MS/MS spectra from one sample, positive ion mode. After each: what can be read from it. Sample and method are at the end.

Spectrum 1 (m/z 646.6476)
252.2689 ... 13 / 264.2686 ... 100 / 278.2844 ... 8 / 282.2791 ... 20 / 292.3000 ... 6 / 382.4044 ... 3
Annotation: Fragments are those of a ceramide. Mass fits Cer 18:1;O2/25:0, C43H85NO3, as [M+H-H2O]+. RT 25.5 min.
Annotated peaks: 292.3000: C20H38N+; 282.2791: C18H36NO+; 278.2844: C19H36N+; 264.2686: C18H34N+; 252.2689: C17H34N+

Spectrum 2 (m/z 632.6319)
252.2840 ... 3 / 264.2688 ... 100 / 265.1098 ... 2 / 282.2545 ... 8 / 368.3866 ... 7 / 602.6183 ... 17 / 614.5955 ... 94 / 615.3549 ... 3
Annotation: Lipid: Cer 18:1;O2/24:0 (C42H83NO3, [M+H-H2O]+). RT 25.1 min.
Annotated peaks: 368.3866: C24H50NO+; 264.2688: C18H34N+

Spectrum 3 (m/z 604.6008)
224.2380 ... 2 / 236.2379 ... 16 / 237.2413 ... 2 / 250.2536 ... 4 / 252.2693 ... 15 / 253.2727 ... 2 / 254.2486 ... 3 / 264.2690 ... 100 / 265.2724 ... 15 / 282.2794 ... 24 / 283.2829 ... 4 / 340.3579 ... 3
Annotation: Cer 18:1;O2/22:0, C40H79NO3, [M+H-H2O]+; ceramide by its class-specific fragments. RT 24.3 min.
Annotated peaks: 282.2794: C18H36NO+; 264.2690: C18H34N+; 252.2693: C17H34N+; 236.2379: C16H30N+

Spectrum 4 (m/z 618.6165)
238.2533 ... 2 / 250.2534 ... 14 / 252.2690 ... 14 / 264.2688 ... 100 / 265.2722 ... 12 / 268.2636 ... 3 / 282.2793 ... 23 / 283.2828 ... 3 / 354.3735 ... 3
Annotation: Level 3: Cer 18:1;O2/23:0 | C41H81NO3 | [M+H-H2O]+. RT 24.7 min.
Annotated peaks: 282.2793: C18H36NO+; 264.2688: C18H34N+; 252.2690: C17H34N+; 250.2534: C17H32N+

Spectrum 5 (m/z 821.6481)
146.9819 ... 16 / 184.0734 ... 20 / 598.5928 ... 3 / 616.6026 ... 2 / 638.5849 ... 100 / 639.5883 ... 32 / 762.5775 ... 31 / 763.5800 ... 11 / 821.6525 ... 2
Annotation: Likely formula C46H91N2O6P ([M+Na]+, ion C46H91N2NaO6P+). (p = 0.99). RT 22.7 min.
Annotated peaks: 821.6525: precursor; 762.5775: C43H82NNaO6P+ loss of C3H9N; 146.9819: C2H5NaO4P+

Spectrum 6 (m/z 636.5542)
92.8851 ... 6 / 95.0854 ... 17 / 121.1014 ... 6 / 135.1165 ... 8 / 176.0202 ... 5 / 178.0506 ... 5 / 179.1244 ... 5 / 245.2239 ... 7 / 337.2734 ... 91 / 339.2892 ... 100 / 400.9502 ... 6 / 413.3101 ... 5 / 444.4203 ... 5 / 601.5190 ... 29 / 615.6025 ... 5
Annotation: diacylglycerol; DG 18:1_18:2; C39H70O5; [M+NH4]+. Chain lengths come from the fragments; sn-positions and double-bond positions are open. RT 22.5 min.
Annotated peaks: 601.5190: C39H69O4+ loss of H2O + NH3; 444.4203: C30H54NO+; 339.2892: C21H39O3+; 337.2734: C21H37O3+; 178.0506: C9H8NO3+; 135.1165: C10H15+; 121.1014: C9H13+; 95.0854: C7H11+

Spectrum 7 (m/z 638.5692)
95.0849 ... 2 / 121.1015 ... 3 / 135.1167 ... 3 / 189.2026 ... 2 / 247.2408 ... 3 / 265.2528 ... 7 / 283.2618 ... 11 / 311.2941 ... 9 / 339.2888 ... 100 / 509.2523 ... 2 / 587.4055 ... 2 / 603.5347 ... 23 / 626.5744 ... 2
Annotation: Fragments are those of a diacylglycerol. Mass fits DG 18:1_18:1, C39H72O5, as [M+NH4]+. RT 23.2 min.
Annotated peaks: 603.5347: C39H71O4+ loss of H2O + NH3; 339.2888: C21H39O3+; 311.2941: C20H39O2+; 283.2618: C18H35O2+; 265.2528: C18H33O+

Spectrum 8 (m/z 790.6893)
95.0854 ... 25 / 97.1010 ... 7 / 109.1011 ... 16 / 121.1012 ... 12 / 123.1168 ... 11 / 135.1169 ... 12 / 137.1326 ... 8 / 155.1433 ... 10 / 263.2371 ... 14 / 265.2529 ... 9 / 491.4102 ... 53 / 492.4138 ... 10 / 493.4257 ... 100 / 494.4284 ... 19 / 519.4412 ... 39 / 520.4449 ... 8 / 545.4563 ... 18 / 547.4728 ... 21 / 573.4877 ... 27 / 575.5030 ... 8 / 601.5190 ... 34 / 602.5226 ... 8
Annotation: [M+NH4]+ of TG 46:3, C49H88O6 (rule-based lipid annotation). RT 25.9 min.
Annotated peaks: 601.5190: C39H69O4+; 575.5030: C37H67O4+; 573.4877: C37H65O4+; 547.4728: C35H63O4+; 545.4563: C35H61O4+; 519.4412: C33H59O4+; 493.4257: C31H57O4+; 491.4102: C31H55O4+; 265.2529: C18H33O+; 263.2371: C18H31O+; 155.1433: C10H19O+; 137.1326: C10H17+; 135.1169: C10H15+; 123.1168: C9H15+; 121.1012: C9H13+; 109.1011: C8H13+; 97.1010: C7H13+; 95.0854: C7H11+

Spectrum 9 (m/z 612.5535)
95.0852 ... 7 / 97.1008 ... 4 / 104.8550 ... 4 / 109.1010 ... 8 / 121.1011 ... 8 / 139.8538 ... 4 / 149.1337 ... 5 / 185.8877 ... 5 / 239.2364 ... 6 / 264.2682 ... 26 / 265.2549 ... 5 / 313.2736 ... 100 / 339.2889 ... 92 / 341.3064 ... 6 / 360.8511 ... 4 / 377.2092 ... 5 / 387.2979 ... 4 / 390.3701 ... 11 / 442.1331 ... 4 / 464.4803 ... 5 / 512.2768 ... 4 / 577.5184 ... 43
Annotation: The ion is C37H74NO5+. Class: Glycerolipids. (p = 1.00). RT 23.2 min.
Annotated peaks: 577.5184: C37H69O4+ loss of H2O + NH3; 464.4803: C31H62NO+; 341.3064: C21H41O3+; 339.2889: C21H39O3+; 313.2736: C19H37O3+; 264.2682: C18H34N+; 239.2364: C16H31O+; 121.1011: C9H13+; 109.1010: C8H13+; 97.1008: C7H13+; 95.0852: C7H11+

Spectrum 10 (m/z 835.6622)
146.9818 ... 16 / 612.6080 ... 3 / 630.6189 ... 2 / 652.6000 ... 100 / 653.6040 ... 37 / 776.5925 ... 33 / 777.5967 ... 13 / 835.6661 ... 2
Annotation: Likely formula C47H93N2O6P ([M+Na]+, ion C47H93N2NaO6P+). (p = 0.95). RT 23.2 min.
Annotated peaks: 835.6661: precursor; 776.5925: C44H84NNaO6P+ loss of C3H9N; 146.9818: C2H5NaO4P+

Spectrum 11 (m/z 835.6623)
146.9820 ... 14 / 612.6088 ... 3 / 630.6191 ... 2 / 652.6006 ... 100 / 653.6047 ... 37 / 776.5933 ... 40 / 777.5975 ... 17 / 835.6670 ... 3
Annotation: [M+Na]+ of SM 42:2;O2, C47H93N2O6P. (p = 1.00). RT 23.0 min.
Annotated peaks: 835.6670: precursor; 776.5933: C44H84NNaO6P+ loss of C3H9N; 146.9820: C2H5NaO4P+

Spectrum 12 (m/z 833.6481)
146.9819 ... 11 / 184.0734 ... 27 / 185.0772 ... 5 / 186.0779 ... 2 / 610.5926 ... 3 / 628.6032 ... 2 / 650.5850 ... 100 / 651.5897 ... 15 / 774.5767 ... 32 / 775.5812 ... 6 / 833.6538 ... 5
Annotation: Likely formula C47H91N2O6P ([M+Na]+, ion C47H91N2NaO6P+). Class: Sphingolipids. (p = 0.93). RT 22.4 min.
Annotated peaks: 833.6538: precursor; 774.5767: C44H82NNaO6P+ loss of C3H9N; 146.9819: C2H5NaO4P+

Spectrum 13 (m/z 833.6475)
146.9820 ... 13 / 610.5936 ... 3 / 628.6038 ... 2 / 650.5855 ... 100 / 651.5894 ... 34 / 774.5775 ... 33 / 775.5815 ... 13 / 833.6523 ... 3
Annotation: Likely formula C47H91N2O6P ([M+Na]+, ion C47H91N2NaO6P+). Class: Sphingolipids. (p = 1.00). RT 22.0 min.
Annotated peaks: 833.6523: precursor; 774.5775: C44H82NNaO6P+ loss of C3H9N; 146.9820: C2H5NaO4P+

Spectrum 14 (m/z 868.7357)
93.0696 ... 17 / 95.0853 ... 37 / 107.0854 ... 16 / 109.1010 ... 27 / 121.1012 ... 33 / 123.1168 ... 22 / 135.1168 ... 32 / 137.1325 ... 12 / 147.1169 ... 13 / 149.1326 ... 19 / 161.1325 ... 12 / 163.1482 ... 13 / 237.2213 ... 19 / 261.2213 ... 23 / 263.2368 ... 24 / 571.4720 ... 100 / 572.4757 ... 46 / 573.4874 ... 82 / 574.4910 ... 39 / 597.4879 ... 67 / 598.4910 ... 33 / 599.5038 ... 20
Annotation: Level 3: TG 52:6 | C55H94O6 | [M+NH4]+. RT 26.1 min.
Annotated peaks: 599.5038: C39H67O4+; 597.4879: C39H65O4+; 573.4874: C37H65O4+; 571.4720: C37H63O4+; 263.2368: C18H31O+; 261.2213: C18H29O+; 237.2213: C16H29O+; 163.1482: C12H19+; 161.1325: C12H17+; 149.1326: C11H17+; 147.1169: C11H15+; 137.1325: C10H17+; 135.1168: C10H15+; 123.1168: C9H15+; 121.1012: C9H13+; 109.1010: C8H13+; 107.0854: C8H11+; 95.0853: C7H11+; 93.0696: C7H9+

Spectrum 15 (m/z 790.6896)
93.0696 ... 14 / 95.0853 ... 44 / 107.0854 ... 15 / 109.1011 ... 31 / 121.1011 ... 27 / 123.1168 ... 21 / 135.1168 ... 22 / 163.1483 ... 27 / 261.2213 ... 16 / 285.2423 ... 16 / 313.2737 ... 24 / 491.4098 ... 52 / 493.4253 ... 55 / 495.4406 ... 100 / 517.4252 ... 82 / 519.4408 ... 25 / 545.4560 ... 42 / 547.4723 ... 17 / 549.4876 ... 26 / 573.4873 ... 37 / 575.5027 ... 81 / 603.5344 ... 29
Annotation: triacylglycerol; TG 46:3; C49H88O6; [M+NH4]+. RT 26.1 min.
Annotated peaks: 603.5344: C39H71O4+; 575.5027: C37H67O4+; 573.4873: C37H65O4+; 549.4876: C35H65O4+; 547.4723: C35H63O4+; 545.4560: C35H61O4+; 519.4408: C33H59O4+; 517.4252: C33H57O4+; 495.4406: C31H59O4+; 493.4253: C31H57O4+; 491.4098: C31H55O4+; 313.2737: C19H37O3+; 285.2423: C17H33O3+; 261.2213: C18H29O+; 163.1483: C12H19+; 135.1168: C10H15+; 123.1168: C9H15+; 121.1011: C9H13+; 109.1011: C8H13+; 107.0854: C8H11+; 95.0853: C7H11+; 93.0696: C7H9+

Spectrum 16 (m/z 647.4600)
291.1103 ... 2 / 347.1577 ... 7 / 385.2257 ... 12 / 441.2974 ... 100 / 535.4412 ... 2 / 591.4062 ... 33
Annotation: Unassigned. RT 24.5 min.

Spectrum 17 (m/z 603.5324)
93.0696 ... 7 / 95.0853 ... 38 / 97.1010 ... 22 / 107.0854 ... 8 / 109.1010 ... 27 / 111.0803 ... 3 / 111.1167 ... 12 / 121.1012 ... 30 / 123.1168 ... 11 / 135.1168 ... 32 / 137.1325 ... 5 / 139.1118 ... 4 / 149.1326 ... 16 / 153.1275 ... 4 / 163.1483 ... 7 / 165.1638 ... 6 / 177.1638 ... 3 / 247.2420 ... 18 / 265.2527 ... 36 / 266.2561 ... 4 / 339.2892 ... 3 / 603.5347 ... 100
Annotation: The ion is C39H71O4+. (p = 1.00). RT 23.2 min.
Annotated peaks: 603.5347: precursor; 339.2892: C21H39O3+; 265.2527: C18H33O+; 247.2420: C18H31+; 177.1638: C13H21+; 165.1638: C12H21+; 163.1483: C12H19+; 153.1275: C10H17O+; 149.1326: C11H17+; 139.1118: C9H15O+; 137.1325: C10H17+; 135.1168: C10H15+; 123.1168: C9H15+; 121.1012: C9H13+; 111.1167: C8H15+; 111.0803: C7H11O+; 109.1010: C8H13+; 107.0854: C8H11+; 97.1010: C7H13+; 95.0853: C7H11+; 93.0696: C7H9+

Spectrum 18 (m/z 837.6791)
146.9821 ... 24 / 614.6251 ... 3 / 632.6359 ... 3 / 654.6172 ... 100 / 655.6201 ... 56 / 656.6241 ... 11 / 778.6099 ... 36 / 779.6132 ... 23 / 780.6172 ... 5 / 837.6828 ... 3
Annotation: Likely formula C47H95N2O6P ([M+Na]+, ion C47H95N2NaO6P+). (p = 0.99). RT 24.1 min.
Annotated peaks: 837.6828: precursor; 778.6099: C44H86NNaO6P+ loss of C3H9N; 146.9821: C2H5NaO4P+

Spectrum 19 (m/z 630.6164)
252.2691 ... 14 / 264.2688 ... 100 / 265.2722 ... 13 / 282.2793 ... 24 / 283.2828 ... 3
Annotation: Lipid: Cer 18:1;O2/24:1 (C42H81NO3, [M+H-H2O]+). RT 24.3 min.
Annotated peaks: 282.2793: C18H36NO+; 264.2688: C18H34N+; 252.2691: C17H34N+

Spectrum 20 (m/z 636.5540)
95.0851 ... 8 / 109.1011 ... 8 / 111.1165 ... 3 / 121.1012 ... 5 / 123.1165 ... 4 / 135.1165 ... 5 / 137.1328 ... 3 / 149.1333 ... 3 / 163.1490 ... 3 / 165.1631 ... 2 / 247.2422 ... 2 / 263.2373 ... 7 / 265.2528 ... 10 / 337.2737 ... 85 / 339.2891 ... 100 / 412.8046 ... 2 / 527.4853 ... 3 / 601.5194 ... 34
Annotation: diacylglycerol; DG 18:1_18:2; C39H70O5; [M+NH4]+. RT 22.3 min.
Annotated peaks: 601.5194: C39H69O4+ loss of H2O + NH3; 339.2891: C21H39O3+; 337.2737: C21H37O3+; 265.2528: C18H33O+; 263.2373: C18H31O+; 135.1165: C10H15+; 123.1165: C9H15+; 121.1012: C9H13+; 109.1011: C8H13+; 95.0851: C7H11+

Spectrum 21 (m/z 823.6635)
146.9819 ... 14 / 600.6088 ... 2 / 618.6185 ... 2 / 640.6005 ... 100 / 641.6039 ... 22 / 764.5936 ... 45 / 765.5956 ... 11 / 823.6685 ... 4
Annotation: Likely formula C46H93N2O6P ([M+Na]+, ion C46H93N2NaO6P+). Class: Sphingolipids. (p = 0.91). RT 23.8 min.
Annotated peaks: 823.6685: precursor; 764.5936: C43H84NNaO6P+ loss of C3H9N; 146.9819: C2H5NaO4P+

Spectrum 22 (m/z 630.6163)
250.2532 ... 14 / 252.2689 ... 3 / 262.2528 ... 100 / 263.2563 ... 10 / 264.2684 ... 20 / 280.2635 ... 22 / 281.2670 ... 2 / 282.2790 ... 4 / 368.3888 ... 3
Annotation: The ion is C42H80NO2+. Class: Fatty Acyls. (p = 1.00). RT 24.4 min.
Annotated peaks: 282.2790: C18H36NO+; 280.2635: C18H34NO+; 264.2684: C18H34N+; 262.2528: C18H32N+; 250.2532: C17H32N+

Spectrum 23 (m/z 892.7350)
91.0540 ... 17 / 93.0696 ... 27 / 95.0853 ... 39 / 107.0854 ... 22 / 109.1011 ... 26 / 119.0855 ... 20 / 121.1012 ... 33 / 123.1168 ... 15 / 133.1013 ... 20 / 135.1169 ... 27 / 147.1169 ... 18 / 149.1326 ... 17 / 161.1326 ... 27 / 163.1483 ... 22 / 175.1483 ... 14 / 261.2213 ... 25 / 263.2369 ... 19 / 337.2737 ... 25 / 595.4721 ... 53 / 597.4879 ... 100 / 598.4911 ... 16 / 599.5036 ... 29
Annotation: Level 3: TG 54:8 | C57H94O6 | [M+NH4]+. RT 25.9 min.
Annotated peaks: 599.5036: C39H67O4+; 597.4879: C39H65O4+; 595.4721: C39H63O4+; 337.2737: C21H37O3+; 263.2369: C18H31O+; 261.2213: C18H29O+; 175.1483: C13H19+; 163.1483: C12H19+; 161.1326: C12H17+; 149.1326: C11H17+; 147.1169: C11H15+; 135.1169: C10H15+; 133.1013: C10H13+; 123.1168: C9H15+; 121.1012: C9H13+; 119.0855: C9H11+; 109.1011: C8H13+; 107.0854: C8H11+; 95.0853: C7H11+; 93.0696: C7H9+; 91.0540: C7H7+

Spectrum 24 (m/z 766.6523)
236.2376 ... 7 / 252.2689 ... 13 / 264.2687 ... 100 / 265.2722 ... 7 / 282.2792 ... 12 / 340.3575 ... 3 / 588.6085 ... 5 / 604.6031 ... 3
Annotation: Likely formula C46H89NO8 ([M+H-H2O]+, ion C46H88NO7+). (p = 0.99). RT 23.4 min.
Annotated peaks: 588.6085: C40H78NO+; 282.2792: C18H36NO+; 264.2687: C18H34N+; 252.2689: C17H34N+; 236.2376: C16H30N+

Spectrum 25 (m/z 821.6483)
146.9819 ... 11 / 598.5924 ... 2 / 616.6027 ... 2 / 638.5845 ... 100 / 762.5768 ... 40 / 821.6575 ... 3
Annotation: Likely formula C46H91N2O6P ([M+Na]+, ion C46H91N2NaO6P+). Class: Sphingolipids. (p = 0.99). RT 22.9 min.
Annotated peaks: 821.6575: precursor; 762.5768: C43H82NNaO6P+ loss of C3H9N; 146.9819: C2H5NaO4P+

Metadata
Mass spectrometer: LTQ Velos ETD
Method: LC-MS/MS lipidomics positive mode
Run type: pooled QC
Title: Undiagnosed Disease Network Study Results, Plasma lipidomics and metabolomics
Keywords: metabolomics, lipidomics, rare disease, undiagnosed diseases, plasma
